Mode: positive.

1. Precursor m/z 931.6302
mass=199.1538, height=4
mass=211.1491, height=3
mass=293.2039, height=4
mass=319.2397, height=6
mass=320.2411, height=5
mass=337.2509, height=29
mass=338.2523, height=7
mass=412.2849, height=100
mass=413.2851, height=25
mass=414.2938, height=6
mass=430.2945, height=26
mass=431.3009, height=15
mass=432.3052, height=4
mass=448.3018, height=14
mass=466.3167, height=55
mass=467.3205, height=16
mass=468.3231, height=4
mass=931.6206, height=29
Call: Ion formula C52H87N2O12+; adduct and structure open. Class: Steroids and steroid derivatives. Confidence 1.00. Observed at 4.1 min.
Peaks:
  m/z 412.2849 C26H38NO3+
  m/z 430.2945 C26H40NO4+
  m/z 466.3167 C26H44NO6+
  m/z 931.6206 precursor

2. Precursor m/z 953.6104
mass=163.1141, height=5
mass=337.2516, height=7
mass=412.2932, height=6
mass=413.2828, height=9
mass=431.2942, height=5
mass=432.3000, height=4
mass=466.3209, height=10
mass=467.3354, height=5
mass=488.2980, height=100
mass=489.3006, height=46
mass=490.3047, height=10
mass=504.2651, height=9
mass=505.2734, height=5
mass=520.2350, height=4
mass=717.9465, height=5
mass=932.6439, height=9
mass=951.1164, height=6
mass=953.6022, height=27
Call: Ion formula C52H86N2NaO12+; adduct and structure open. Class: Steroids and steroid derivatives. Confidence 1.00. Observed at 4.1 min.

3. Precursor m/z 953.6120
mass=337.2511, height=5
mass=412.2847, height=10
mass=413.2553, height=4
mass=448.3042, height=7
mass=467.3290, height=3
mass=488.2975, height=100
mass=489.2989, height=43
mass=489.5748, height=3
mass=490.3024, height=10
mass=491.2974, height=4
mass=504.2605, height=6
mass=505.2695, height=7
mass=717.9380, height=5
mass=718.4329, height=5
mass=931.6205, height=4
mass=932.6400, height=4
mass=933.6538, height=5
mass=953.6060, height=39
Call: Ion formula C52H86N2NaO12+; adduct and structure open. Class: Steroids and steroid derivatives. Confidence 1.00. Observed at 4.1 min.
Peaks:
  m/z 718.4329 C41H61NNaO8+
  m/z 953.6060 precursor

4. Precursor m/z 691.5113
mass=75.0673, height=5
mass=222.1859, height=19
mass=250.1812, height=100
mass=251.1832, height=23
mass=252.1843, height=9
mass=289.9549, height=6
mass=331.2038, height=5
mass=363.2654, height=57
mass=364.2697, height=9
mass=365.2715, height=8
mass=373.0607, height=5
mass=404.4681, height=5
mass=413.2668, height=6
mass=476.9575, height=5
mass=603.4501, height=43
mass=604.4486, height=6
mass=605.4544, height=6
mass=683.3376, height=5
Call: Ion C37H67N6O6+, likely [M+H]+ of C37H66N6O6; structure open. Class: Carboxylic acids and derivatives. Confidence 0.95. Observed at 5.3 min.
Chance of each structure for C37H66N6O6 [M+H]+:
  Almiramide D, C#CCCCCC(C)C(=O)N(C)C(C(=O)N(C)C(C(=O)NC(C(=O)N(C)C(C(=O)NC(C)C(N)=O)C(C)CC)C(C)CC)C(C)C)C(C)C: 53%
  not listed: 47%
Peaks:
  m/z 222.1859 C14H24NO+
  m/z 250.1812 C15H24NO2+
  m/z 603.4501 C34H59N4O5+
  m/z 604.4486 C33H58N5O5+

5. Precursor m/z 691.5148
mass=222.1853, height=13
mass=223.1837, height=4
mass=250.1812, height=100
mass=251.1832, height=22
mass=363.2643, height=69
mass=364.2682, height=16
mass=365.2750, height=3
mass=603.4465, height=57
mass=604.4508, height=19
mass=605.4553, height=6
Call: Ion C37H67N6O6+, likely [M+H]+ of C37H66N6O6; structure open. Confidence 0.96. Observed at 5.5 min.
Chance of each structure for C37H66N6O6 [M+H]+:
  Almiramide D, C#CCCCCC(C)C(=O)N(C)C(C(=O)N(C)C(C(=O)NC(C(=O)N(C)C(C(=O)NC(C)C(N)=O)C(C)CC)C(C)CC)C(C)C)C(C)C: 53%
  not listed: 47%
Peaks:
  m/z 222.1853 C14H24NO+
  m/z 250.1812 C15H24NO2+
  m/z 603.4465 C34H59N4O5+

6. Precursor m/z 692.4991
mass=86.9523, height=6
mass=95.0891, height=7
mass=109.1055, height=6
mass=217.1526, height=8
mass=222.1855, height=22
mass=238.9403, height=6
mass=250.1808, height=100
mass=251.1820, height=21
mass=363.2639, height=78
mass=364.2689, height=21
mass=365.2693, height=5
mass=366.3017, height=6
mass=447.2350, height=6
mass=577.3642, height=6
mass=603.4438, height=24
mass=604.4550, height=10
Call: Ion C37H66N5O7+, likely [M+H]+ of C37H65N5O7; structure open. Confidence 0.92. Observed at 6.2 min.
Chance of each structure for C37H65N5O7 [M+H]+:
  C#CCCCCC(C)C(=O)N(C)C(C(=O)N(C)C(C(=O)NC(C(=O)N(C)C(C(=O)NC(C)C(=O)O)C(C)CC)C(C)CC)C(C)C)C(C)C (in silico): 22%
  not listed: 78%
Peaks:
  m/z 222.1855 C14H24NO+
  m/z 250.1808 C15H24NO2+
  m/z 366.3017 C22H40NO3+
  m/z 447.2350 C25H35O7+
  m/z 577.3642 C30H49N4O7+

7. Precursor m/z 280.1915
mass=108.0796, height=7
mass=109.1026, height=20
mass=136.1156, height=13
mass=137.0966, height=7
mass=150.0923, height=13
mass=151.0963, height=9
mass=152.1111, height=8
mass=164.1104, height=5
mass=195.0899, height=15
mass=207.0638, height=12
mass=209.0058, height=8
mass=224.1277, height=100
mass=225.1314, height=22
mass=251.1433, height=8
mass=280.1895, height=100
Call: Ion C16H26NO3+, likely [M+H]+ of C16H25NO3; structure open. Confidence 0.93. Observed at 6.3 min.
Peaks:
  m/z 108.0796 C7H10N+
  m/z 109.1026 C8H13+
  m/z 137.0966 C9H13O+
  m/z 150.0923 C9H12NO+
  m/z 224.1277 C12H18NO3+
  m/z 280.1895 precursor

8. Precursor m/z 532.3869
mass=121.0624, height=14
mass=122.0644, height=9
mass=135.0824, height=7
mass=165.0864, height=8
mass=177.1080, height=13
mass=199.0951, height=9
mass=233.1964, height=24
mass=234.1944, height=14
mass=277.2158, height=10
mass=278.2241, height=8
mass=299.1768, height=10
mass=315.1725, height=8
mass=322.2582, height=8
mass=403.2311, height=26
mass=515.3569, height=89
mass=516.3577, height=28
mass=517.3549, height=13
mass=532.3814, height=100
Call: Ion formula C28H54NO8+; adduct and structure open. Class: Benzene and substituted derivatives. Confidence 1.00. Observed at 6.9 min.
Peaks:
  m/z 135.0824 C9H11O+
  m/z 199.0951 C10H15O4+
  m/z 277.2158 C18H29O2+
  m/z 322.2582 C16H36NO5+
  m/z 403.2311 C20H35O8+
  m/z 515.3569 C28H51O8+
  m/z 532.3814 precursor

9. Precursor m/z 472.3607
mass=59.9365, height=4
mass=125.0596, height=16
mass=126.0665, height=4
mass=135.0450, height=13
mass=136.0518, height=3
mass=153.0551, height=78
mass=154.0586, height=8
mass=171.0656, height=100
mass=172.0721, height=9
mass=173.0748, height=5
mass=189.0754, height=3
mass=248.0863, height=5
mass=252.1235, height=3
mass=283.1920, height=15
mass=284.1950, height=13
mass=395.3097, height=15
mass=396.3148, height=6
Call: Ion C26H50NO6+, likely [M+NH4]+ of C26H46O6; structure open. Confidence 0.90. Observed at 11.2 min.
Peaks:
  m/z 125.0596 C7H9O2+
  m/z 135.0450 C8H7O2+
  m/z 153.0551 C8H9O3+
  m/z 171.0656 C8H11O4+
  m/z 283.1920 C16H27O4+

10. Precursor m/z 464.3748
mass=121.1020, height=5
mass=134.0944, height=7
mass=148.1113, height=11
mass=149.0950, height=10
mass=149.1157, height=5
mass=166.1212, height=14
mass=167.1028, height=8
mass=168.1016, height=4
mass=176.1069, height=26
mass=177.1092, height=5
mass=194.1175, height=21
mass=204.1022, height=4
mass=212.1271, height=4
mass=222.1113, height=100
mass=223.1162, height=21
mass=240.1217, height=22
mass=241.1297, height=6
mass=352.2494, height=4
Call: Ion formula C28H50NO4+; adduct and structure open. Class: Fatty Acyls. Confidence 0.93. Observed at 11.5 min.
Peaks:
  m/z 121.1020 C9H13+
  m/z 148.1113 C10H14N+
  m/z 149.0950 C10H13O+
  m/z 166.1212 C10H16NO+
  m/z 176.1069 C11H14NO+
  m/z 194.1175 C11H16NO2+
  m/z 204.1022 C12H14NO2+
  m/z 222.1113 C12H16NO3+
  m/z 240.1217 C12H18NO4+
  m/z 352.2494 C20H34NO4+

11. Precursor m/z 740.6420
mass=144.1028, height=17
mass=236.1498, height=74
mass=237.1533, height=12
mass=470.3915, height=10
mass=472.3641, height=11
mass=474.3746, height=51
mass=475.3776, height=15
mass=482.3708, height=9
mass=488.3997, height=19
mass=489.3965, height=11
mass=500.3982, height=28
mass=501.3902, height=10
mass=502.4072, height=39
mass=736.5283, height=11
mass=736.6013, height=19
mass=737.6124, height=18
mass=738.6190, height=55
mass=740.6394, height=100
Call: Ion C44H86NO7+, likely [M+H]+ of C44H85NO7; structure open. Class: Glycerolipids. Confidence 0.92. Observed at 12.0 min.
Peaks:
  m/z 144.1028 C7H14NO2+
  m/z 236.1498 C10H22NO5+
  m/z 472.3641 C26H50NO6+
  m/z 474.3746 C26H52NO6+
  m/z 488.3997 C27H54NO6+
  m/z 500.3982 C28H54NO6+
  m/z 502.4072 C28H56NO6+
  m/z 740.6394 precursor

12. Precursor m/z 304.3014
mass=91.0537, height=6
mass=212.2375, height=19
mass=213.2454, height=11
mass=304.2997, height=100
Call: Benzododecinium, CCCCCCCCCCCC[N+](C)(C)Cc1ccccc1 or a close isomer (C21H38N, [M]+). Class: Benzene and substituted derivatives. Confidence 0.97. Observed at 13.7 min.
Chance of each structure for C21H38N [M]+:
  Benzododecinium, CCCCCCCCCCCC[N+](C)(C)Cc1ccccc1: 97%
  not listed: 3%
Peaks:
  m/z 91.0537 C7H7+
  m/z 212.2375 C14H30N+
  m/z 304.2997 precursor

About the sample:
Sample origin: Cyanobacteria
Acquired on: maXis
Preparation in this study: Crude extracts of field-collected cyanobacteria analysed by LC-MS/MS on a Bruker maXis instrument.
Method: maXis LC-MS/MS
Material: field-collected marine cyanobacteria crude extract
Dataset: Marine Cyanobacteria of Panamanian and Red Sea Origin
